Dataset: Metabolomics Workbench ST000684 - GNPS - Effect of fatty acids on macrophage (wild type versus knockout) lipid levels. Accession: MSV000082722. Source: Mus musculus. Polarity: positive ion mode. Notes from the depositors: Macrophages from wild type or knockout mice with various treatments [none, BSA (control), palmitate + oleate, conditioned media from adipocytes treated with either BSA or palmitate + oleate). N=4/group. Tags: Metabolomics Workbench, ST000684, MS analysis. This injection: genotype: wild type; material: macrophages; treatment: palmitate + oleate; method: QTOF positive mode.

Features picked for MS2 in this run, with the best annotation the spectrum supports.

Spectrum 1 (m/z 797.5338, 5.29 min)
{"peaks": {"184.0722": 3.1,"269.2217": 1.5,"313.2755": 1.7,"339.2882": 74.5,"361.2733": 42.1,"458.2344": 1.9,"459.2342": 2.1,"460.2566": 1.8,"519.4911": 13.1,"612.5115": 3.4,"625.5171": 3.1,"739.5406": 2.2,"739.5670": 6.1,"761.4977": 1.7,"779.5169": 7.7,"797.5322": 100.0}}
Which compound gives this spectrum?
Tentative composition C44H78O10P+.
Assigned peaks: 797.5322 precursor; 779.5169 C44H76O9P+ (H2O lost); 361.2733 C23H37O3+; 339.2882 C21H39O3+

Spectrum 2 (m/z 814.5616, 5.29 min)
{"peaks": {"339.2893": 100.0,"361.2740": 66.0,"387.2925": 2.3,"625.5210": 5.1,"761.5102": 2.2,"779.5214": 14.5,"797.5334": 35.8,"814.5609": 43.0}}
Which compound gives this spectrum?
Ion C44H81NO10P+, likely [M+NH4]+ of C44H77O10P; structure open. Confidence 0.99.
Assigned peaks: 814.5609 precursor; 797.5334 C44H78O10P+ (NH3 lost); 779.5214 C44H76O9P+ (H2O + NH3 lost); 625.5210 C41H69O4+; 361.2740 C23H37O3+; 339.2893 C21H39O3+

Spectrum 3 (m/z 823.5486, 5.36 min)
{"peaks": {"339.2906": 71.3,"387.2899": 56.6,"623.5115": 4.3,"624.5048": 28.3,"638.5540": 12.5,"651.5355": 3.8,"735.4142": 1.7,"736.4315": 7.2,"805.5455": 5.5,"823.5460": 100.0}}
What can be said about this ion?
Ion C46H80O10P+, likely [M+H]+ of C46H79O10P; structure open. Confidence 0.90.
Assigned peaks: 823.5460 precursor; 387.2899 C25H39O3+; 339.2906 C21H39O3+
